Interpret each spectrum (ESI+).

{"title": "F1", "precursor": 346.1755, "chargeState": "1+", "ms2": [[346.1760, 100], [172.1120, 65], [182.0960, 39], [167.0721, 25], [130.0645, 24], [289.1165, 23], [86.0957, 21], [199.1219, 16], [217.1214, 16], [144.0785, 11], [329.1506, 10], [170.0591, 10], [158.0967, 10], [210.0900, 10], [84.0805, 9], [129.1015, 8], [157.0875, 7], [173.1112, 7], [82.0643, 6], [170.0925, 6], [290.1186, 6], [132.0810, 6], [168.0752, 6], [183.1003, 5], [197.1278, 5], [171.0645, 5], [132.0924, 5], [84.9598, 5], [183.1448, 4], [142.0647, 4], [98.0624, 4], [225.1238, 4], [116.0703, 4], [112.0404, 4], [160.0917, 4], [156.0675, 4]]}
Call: C18H24N3O4+; most likely C18H23N3O4 as [M+H]+. No structure assigned. Confidence 0.73. RT = 1.6 min.
Peak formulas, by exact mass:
  346.1760 C18H24N3O4+ precursor
  289.1165 C15H17N2O4+ (loss of C3H7N)
  217.1214 C14H17O2+
  210.0900 C14H12NO+
  199.1219 C13H15N2+
  197.1278 C10H17N2O2+
  182.0960 C13H12N+
  172.1120 C12H14N+
  170.0925 C7H12N3O2+
  170.0591 C11H8NO+
  167.0721 C12H9N+•
  158.0967 C11H12N+
  157.0875 C11H11N+•
  142.0647 C10H8N+
  132.0810 C9H10N+
  130.0645 C9H8N+
  129.1015 C6H13N2O+
  116.0703 C5H10NO2+
  86.0957 C5H12N+
  84.0805 C5H10N+
  82.0643 C5H8N+

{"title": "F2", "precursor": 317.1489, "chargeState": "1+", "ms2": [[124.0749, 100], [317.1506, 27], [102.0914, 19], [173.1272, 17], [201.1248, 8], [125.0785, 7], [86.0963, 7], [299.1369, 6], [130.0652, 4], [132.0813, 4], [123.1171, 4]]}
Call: C17H21N2O4+; most likely C17H20N2O4 as [M+H]+. No structure assigned. Class: Carboxylic acids and derivatives. Confidence 0.79. RT = 1.8 min.
Peak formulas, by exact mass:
  317.1506 C17H21N2O4+ precursor
  299.1369 C17H19N2O3+ (loss of H2O)
  130.0652 C9H8N+
  124.0749 C7H10NO+
  102.0914 C5H12NO+
  86.0963 C5H12N+

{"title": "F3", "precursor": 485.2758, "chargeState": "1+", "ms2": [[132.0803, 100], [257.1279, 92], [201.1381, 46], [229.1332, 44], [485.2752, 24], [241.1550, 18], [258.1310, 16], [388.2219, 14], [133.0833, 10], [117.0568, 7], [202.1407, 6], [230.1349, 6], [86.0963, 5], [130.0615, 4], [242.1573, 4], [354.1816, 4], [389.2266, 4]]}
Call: C26H37N4O5+; most likely C26H36N4O5 as [M+H]+. No structure assigned. Class: Carboxylic acids and derivatives. Confidence 0.92. RT = 2.7 min.
Peak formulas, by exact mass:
  485.2752 C26H37N4O5+ precursor
  388.2219 C21H30N3O4+ (loss of C5H7NO)
  257.1279 C15H17N2O2+
  229.1332 C14H17N2O+
  201.1381 C13H17N2+
  132.0803 C9H10N+
  130.0615 C4H8N3O2+
  86.0963 C5H12N+

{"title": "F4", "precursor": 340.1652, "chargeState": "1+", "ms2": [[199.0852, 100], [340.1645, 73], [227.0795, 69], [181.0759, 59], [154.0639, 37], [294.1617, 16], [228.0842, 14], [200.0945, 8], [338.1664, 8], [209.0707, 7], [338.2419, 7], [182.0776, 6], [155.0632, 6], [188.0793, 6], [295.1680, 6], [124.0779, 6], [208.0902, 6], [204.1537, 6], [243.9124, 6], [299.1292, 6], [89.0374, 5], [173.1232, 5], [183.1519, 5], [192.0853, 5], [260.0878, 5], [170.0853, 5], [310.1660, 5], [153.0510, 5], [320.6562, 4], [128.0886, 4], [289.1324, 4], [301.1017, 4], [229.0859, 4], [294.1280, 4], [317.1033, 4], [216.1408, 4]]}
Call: C19H22N3O3+; most likely C19H21N3O3 as [M+H]+. No structure assigned. Confidence 0.97. RT = 3.3 min.
Peak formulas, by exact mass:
  340.1645 C19H22N3O3+ precursor
  209.0707 C13H9N2O+
  199.0852 C12H11N2O+
  181.0759 C12H9N2+
  154.0639 C11H8N+
  89.0374 C7H5+

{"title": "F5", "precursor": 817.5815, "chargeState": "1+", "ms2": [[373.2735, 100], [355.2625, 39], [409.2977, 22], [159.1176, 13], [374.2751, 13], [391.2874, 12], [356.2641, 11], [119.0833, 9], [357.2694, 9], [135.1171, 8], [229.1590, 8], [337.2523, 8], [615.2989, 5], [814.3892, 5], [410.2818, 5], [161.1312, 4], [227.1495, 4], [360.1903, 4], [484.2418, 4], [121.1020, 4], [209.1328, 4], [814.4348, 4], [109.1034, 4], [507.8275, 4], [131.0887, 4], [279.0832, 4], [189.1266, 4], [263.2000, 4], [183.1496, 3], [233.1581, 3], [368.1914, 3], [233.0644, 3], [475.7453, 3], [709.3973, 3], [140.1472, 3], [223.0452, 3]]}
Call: The ion is C48H81O10+. Confidence 0.98. RT = 3.4 min.
Peak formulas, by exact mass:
  373.2735 C24H37O3+
  355.2625 C24H35O2+
  337.2523 C24H33O+
  161.1312 C12H17+
  135.1171 C10H15+

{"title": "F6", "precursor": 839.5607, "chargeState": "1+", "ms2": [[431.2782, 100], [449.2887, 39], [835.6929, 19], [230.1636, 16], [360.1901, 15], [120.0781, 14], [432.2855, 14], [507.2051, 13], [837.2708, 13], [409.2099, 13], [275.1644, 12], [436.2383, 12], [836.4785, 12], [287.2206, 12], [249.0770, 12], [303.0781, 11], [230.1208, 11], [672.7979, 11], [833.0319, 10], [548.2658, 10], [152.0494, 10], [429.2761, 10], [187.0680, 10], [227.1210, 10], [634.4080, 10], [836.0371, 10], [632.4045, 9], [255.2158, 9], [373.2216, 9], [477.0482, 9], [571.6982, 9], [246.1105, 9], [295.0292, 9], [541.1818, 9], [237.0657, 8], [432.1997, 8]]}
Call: The ion is C48H80NaO10+. This ion alone may not settle the call. Confidence 0.96. RT = 3.4 min.
Peak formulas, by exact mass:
  449.2887 C26H41O6+
  436.2383 C31H32O2+•
  432.2855 C26H40O5+•
  431.2782 C26H39O5+
  373.2216 C19H33O7+
  360.1901 C19H29NaO5+•
  287.2206 C16H31O4+
  275.1644 C17H23O3+

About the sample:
Source given for the study: Homo sapiens
Acquired on: maXis
Preparation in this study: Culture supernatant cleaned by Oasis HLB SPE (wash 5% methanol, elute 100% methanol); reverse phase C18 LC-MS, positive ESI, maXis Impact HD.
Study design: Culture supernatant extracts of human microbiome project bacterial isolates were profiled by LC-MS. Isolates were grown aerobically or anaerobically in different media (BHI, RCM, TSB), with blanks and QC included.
Material: culture supernatant
Setting: anaerobic
Strain: Propionibacterium propionicum F0230
Method: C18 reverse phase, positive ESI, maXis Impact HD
Extract: SPE, 100% methanol elution
Medium: brain heart infusion broth
Project: HMP cultures full set
Repository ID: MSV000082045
